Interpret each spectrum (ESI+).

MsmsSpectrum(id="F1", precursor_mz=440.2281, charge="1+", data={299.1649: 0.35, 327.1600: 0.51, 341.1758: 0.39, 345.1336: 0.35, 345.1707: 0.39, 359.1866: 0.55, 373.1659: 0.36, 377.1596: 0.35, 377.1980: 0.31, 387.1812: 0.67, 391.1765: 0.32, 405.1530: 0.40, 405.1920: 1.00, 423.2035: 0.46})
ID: Ion C22H34NO8+, likely [M+NH4]+ of C22H30O8; structure open. tR 6.9 min.
Peaks: 299.1649 C19H23O3+ | 327.1600 C20H23O4+ | 341.1758 C21H25O4+ | 345.1336 C19H21O6+ | 345.1707 C20H25O5+ | 359.1866 C21H27O5+ | 373.1659 C21H25O6+ | 377.1596 C20H25O7+ | 387.1812 C22H27O6+ | 391.1765 C21H27O7+ | 405.1920 C22H29O7+

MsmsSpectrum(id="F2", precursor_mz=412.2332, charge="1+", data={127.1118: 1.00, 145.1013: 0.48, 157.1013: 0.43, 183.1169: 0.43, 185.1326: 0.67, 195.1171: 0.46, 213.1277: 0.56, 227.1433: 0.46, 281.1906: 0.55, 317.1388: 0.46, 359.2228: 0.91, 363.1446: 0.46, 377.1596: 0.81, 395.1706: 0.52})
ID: Ion C21H34NO7+, likely [M+NH4]+ of C21H30O7; structure open. tR 7.0 min.
Peaks: 127.1118 C8H15O+ | 145.1013 C11H13+ | 157.1013 C12H13+ | 183.1169 C14H15+ | 185.1326 C14H17+ | 195.1171 C15H15+ | 213.1277 C15H17O+ | 281.1906 C20H25O+ | 317.1388 C18H21O5+

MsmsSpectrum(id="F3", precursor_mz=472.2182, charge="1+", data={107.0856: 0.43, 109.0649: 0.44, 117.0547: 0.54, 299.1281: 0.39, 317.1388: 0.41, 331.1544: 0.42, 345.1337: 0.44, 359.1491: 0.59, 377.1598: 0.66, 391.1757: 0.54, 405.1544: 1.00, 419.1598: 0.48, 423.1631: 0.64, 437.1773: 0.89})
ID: Ion C22H34NO10+, likely [M+NH4]+ of C22H30O10; structure open. tR 6.9 min.
Peaks: 107.0856 C8H11+ | 109.0649 C7H9O+ | 117.0547 C5H9O3+ | 331.1544 C19H23O5+ | 345.1337 C19H21O6+ | 359.1491 C20H23O6+ | 377.1598 C20H25O7+ | 391.1757 C21H27O7+ | 405.1544 C21H25O8+

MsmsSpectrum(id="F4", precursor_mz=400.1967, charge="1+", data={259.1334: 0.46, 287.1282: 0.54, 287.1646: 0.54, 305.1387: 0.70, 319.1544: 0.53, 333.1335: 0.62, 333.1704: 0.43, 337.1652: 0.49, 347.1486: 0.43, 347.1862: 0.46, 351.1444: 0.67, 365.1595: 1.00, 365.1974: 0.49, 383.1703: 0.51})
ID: Ion C19H30NO8+, likely [M+NH4]+ of C19H26O8; structure open. tR 7.0 min.
Peaks: 259.1334 C16H19O3+ | 287.1282 C17H19O4+ | 287.1646 C18H23O3+ | 305.1387 C17H21O5+ | 319.1544 C18H23O5+ | 333.1335 C18H21O6+ | 337.1652 C18H25O6+ | 347.1486 C19H23O6+ | 351.1444 C18H23O7+ | 365.1595 C19H25O7+ | 383.1703 C19H27O8+

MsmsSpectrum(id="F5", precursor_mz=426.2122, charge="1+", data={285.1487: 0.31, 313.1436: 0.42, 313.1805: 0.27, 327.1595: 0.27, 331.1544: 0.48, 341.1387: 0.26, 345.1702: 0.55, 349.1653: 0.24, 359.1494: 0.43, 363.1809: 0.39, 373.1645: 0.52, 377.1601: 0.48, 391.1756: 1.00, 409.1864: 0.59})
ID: Ion C21H32NO8+, likely [M+NH4]+ of C21H28O8; structure open. tR 7.0 min.
Peaks: 285.1487 C18H21O3+ | 313.1436 C19H21O4+ | 313.1805 C20H25O3+ | 327.1595 C20H23O4+ | 331.1544 C19H23O5+ | 341.1387 C20H21O5+ | 345.1702 C20H25O5+ | 349.1653 C19H25O6+ | 359.1494 C20H23O6+ | 363.1809 C20H27O6+ | 373.1645 C21H25O6+ | 377.1601 C20H25O7+ | 391.1756 C21H27O7+ | 409.1864 C21H29O8+

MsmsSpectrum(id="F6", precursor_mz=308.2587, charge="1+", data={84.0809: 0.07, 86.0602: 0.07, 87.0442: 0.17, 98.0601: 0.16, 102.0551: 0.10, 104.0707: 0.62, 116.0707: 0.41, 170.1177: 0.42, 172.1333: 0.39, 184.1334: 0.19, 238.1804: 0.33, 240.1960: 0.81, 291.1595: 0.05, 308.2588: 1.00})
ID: Composition C19H34NO2+; not identified further. tR 6.9 min.
Peaks: 84.0809 C5H10N+ | 86.0602 C4H8NO+ | 87.0442 C4H7O2+ | 98.0601 C5H8NO+ | 102.0551 C4H8NO2+ | 104.0707 C4H10NO2+ | 116.0707 C5H10NO2+ | 170.1177 C9H16NO2+ | 172.1333 C9H18NO2+ | 184.1334 C10H18NO2+ | 238.1804 C14H24NO2+ | 240.1960 C14H26NO2+ | 308.2588 C19H34NO2+ (precursor)

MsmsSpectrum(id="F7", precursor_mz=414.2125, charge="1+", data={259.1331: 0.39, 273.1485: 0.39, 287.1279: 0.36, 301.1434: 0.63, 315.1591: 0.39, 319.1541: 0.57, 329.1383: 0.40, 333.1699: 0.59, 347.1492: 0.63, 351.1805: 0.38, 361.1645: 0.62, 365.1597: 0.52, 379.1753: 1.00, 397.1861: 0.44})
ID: Ion C20H32NO8+, likely [M+NH4]+ of C20H28O8; structure open. tR 6.9 min.
Peaks: 273.1485 C17H21O3+ | 287.1279 C17H19O4+ | 301.1434 C18H21O4+ | 315.1591 C19H23O4+ | 319.1541 C18H23O5+ | 329.1383 C19H21O5+ | 333.1699 C19H25O5+ | 347.1492 C19H23O6+ | 351.1805 C19H27O6+ | 361.1645 C20H25O6+ | 365.1597 C19H25O7+ | 379.1753 C20H27O7+ | 397.1861 C20H29O8+

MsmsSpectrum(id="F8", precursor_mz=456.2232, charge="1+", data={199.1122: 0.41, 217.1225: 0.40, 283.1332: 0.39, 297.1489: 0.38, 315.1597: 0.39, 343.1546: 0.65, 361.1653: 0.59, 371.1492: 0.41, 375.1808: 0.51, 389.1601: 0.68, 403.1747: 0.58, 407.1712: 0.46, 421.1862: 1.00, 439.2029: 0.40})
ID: Ion C22H34NO9+, likely [M+NH4]+ of C22H30O9; structure open. tR 6.9 min.
Peaks: 199.1122 C14H15O+ | 217.1225 C14H17O2+ | 297.1489 C19H21O3+ | 315.1597 C19H23O4+ | 343.1546 C20H23O5+ | 361.1653 C20H25O6+ | 371.1492 C21H23O6+ | 375.1808 C21H27O6+ | 389.1601 C21H25O7+ | 403.1747 C22H27O7+ | 407.1712 C21H27O8+ | 421.1862 C22H29O8+

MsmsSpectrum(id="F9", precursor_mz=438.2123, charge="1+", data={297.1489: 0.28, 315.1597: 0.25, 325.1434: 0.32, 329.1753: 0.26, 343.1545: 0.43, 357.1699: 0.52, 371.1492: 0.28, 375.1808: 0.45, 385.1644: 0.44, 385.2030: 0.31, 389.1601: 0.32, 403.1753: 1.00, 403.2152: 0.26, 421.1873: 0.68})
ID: Ion C22H32NO8+, likely [M+NH4]+ of C22H28O8; structure open. tR 7.0 min.
Peaks: 297.1489 C19H21O3+ | 315.1597 C19H23O4+ | 325.1434 C20H21O4+ | 329.1753 C20H25O4+ | 343.1545 C20H23O5+ | 357.1699 C21H25O5+ | 371.1492 C21H23O6+ | 375.1808 C21H27O6+ | 385.1644 C22H25O6+ | 389.1601 C21H25O7+ | 403.1753 C22H27O7+ | 421.1873 C22H29O8+

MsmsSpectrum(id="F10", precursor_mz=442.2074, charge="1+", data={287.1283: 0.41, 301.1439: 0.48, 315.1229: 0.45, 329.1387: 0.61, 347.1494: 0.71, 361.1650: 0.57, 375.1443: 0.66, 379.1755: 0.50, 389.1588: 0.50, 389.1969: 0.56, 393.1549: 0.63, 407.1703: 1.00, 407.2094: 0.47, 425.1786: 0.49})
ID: Ion C21H32NO9+, likely [M+NH4]+ of C21H28O9; structure open. tR 6.9 min.
Peaks: 301.1439 C18H21O4+ | 315.1229 C18H19O5+ | 329.1387 C19H21O5+ | 347.1494 C19H23O6+ | 361.1650 C20H25O6+ | 375.1443 C20H23O7+ | 379.1755 C20H27O7+ | 389.1588 C21H25O7+ | 393.1549 C20H25O8+ | 407.1703 C21H27O8+

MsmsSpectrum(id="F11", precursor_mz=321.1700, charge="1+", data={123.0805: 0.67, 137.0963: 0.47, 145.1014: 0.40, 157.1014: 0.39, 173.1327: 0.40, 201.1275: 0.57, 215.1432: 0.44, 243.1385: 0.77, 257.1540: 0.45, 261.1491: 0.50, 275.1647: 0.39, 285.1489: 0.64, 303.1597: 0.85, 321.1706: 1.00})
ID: Composition C18H25O5+; not identified further. tR 6.9 min.
Peaks: 123.0805 C8H11O+ | 137.0963 C9H13O+ | 145.1014 C11H13+ | 157.1014 C12H13+ | 173.1327 C13H17+ | 201.1275 C14H17O+ | 215.1432 C15H19O+ | 243.1385 C16H19O2+ | 257.1540 C17H21O2+ | 261.1491 C16H21O3+ | 275.1647 C17H23O3+ | 285.1489 C18H21O3+ | 303.1597 C18H23O4+ | 321.1706 C18H25O5+ (precursor)

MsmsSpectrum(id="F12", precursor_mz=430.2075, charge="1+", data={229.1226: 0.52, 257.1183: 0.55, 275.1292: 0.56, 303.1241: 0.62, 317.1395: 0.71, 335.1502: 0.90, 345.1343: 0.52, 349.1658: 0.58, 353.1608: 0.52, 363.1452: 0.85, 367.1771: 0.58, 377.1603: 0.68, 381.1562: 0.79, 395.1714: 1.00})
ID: Ion C20H32NO9+, likely [M+NH4]+ of C20H28O9; structure open. tR 6.9 min.
Peaks: 229.1226 C15H17O2+ | 303.1241 C17H19O5+ | 317.1395 C18H21O5+ | 335.1502 C18H23O6+ | 345.1343 C19H21O6+ | 349.1658 C19H25O6+ | 353.1608 C18H25O7+ | 363.1452 C19H23O7+ | 377.1603 C20H25O7+ | 381.1562 C19H25O8+ | 395.1714 C20H27O8+

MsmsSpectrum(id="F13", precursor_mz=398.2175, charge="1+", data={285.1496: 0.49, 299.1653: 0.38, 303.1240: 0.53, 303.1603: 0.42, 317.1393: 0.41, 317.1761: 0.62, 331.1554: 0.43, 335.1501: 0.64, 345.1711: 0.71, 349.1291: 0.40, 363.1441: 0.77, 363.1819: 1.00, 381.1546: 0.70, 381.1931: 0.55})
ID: Ion C20H32NO7+, likely [M+NH4]+ of C20H28O7; structure open. tR 6.9 min.
Peaks: 285.1496 C18H21O3+ | 299.1653 C19H23O3+ | 303.1240 C17H19O5+ | 303.1603 C18H23O4+ | 317.1393 C18H21O5+ | 317.1761 C19H25O4+ | 331.1554 C19H23O5+ | 335.1501 C18H23O6+ | 345.1711 C20H25O5+ | 363.1819 C20H27O6+

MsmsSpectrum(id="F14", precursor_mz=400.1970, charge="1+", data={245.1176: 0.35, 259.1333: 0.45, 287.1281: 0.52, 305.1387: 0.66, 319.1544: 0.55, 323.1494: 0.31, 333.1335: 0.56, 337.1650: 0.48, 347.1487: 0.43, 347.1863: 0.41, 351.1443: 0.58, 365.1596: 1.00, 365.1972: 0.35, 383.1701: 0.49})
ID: Ion C19H30NO8+, likely [M+NH4]+ of C19H26O8; structure open. tR 6.8 min.
Peaks: 259.1333 C16H19O3+ | 287.1281 C17H19O4+ | 305.1387 C17H21O5+ | 319.1544 C18H23O5+ | 323.1494 C17H23O6+ | 333.1335 C18H21O6+ | 337.1650 C18H25O6+ | 347.1487 C19H23O6+ | 351.1443 C18H23O7+ | 365.1596 C19H25O7+ | 383.1701 C19H27O8+

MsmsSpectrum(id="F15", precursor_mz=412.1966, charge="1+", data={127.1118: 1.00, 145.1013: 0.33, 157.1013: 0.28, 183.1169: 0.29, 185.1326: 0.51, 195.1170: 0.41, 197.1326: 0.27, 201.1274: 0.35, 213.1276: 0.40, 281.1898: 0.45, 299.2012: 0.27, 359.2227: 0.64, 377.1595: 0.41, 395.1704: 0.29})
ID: Ion C20H30NO8+, likely [M+NH4]+ of C20H26O8; structure open. tR 7.0 min.
Peaks: 127.1118 C8H15O+ | 145.1013 C11H13+ | 157.1013 C12H13+ | 183.1169 C14H15+ | 185.1326 C14H17+ | 195.1170 C15H15+ | 197.1326 C15H17+ | 201.1274 C14H17O+ | 213.1276 C15H17O+ | 377.1595 C20H25O7+ | 395.1704 C20H27O8+

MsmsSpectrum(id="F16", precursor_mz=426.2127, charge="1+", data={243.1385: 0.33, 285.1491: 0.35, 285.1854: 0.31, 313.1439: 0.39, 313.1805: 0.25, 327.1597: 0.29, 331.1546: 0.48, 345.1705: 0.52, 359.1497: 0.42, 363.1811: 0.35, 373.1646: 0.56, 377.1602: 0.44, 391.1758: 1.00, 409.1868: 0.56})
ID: Ion C21H32NO8+, likely [M+NH4]+ of C21H28O8; structure open. tR 6.9 min.
Peaks: 243.1385 C16H19O2+ | 285.1491 C18H21O3+ | 285.1854 C19H25O2+ | 313.1439 C19H21O4+ | 313.1805 C20H25O3+ | 327.1597 C20H23O4+ | 331.1546 C19H23O5+ | 345.1705 C20H25O5+ | 359.1497 C20H23O6+ | 363.1811 C20H27O6+ | 373.1646 C21H25O6+ | 377.1602 C20H25O7+ | 391.1758 C21H27O7+ | 409.1868 C21H29O8+

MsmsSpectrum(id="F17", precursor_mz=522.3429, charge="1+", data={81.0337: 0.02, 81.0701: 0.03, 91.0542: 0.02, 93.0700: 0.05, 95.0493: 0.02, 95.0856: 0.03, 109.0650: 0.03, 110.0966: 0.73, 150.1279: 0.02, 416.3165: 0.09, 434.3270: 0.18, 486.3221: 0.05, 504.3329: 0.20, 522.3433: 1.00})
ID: Composition C29H48NO7+; not identified further. tR 6.8 min.
Peaks: 81.0701 C6H9+ | 93.0700 C7H9+ | 109.0650 C7H9O+ | 110.0966 C7H12N+ | 416.3165 C26H42NO3+ | 434.3270 C26H44NO4+ | 486.3221 C29H44NO5+ | 504.3329 C29H46NO6+ | 522.3433 C29H48NO7+ (precursor)

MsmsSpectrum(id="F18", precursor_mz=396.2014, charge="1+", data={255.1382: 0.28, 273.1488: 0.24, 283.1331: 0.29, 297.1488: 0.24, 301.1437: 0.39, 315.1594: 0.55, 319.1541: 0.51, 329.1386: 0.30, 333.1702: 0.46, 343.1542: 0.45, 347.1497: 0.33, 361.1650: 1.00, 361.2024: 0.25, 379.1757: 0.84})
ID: Ion C20H30NO7+, likely [M+NH4]+ of C20H26O7; structure open. tR 6.9 min.
Peaks: 255.1382 C17H19O2+ | 273.1488 C17H21O3+ | 283.1331 C18H19O3+ | 297.1488 C19H21O3+ | 301.1437 C18H21O4+ | 315.1594 C19H23O4+ | 319.1541 C18H23O5+ | 329.1386 C19H21O5+ | 333.1702 C19H25O5+ | 343.1542 C20H23O5+ | 347.1497 C19H23O6+ | 361.1650 C20H25O6+ | 379.1757 C20H27O7+

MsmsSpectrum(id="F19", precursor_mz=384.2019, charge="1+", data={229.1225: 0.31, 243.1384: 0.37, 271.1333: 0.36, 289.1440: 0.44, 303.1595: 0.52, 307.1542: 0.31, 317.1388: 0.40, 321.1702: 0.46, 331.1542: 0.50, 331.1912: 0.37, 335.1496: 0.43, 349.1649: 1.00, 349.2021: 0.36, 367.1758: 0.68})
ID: Ion C19H30NO7+, likely [M+NH4]+ of C19H26O7; structure open. tR 6.9 min.
Peaks: 243.1384 C16H19O2+ | 271.1333 C17H19O3+ | 289.1440 C17H21O4+ | 303.1595 C18H23O4+ | 307.1542 C17H23O5+ | 317.1388 C18H21O5+ | 321.1702 C18H25O5+ | 331.1542 C19H23O5+ | 335.1496 C18H23O6+ | 349.1649 C19H25O6+ | 367.1758 C19H27O7+

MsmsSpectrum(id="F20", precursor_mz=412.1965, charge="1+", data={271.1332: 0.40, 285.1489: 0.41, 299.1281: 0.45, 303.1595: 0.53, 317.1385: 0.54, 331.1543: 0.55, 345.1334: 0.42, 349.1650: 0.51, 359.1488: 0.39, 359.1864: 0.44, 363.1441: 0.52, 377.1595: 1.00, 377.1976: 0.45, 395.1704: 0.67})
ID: Ion C20H30NO8+, likely [M+NH4]+ of C20H26O8; structure open. tR 6.9 min.
Peaks: 271.1332 C17H19O3+ | 285.1489 C18H21O3+ | 299.1281 C18H19O4+ | 303.1595 C18H23O4+ | 317.1385 C18H21O5+ | 331.1543 C19H23O5+ | 345.1334 C19H21O6+ | 349.1650 C19H25O6+ | 359.1488 C20H23O6+ | 363.1441 C19H23O7+ | 377.1595 C20H25O7+ | 395.1704 C20H27O8+

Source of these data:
Source given for the study: environmental samples
Instrument: Q Exactive
Preparation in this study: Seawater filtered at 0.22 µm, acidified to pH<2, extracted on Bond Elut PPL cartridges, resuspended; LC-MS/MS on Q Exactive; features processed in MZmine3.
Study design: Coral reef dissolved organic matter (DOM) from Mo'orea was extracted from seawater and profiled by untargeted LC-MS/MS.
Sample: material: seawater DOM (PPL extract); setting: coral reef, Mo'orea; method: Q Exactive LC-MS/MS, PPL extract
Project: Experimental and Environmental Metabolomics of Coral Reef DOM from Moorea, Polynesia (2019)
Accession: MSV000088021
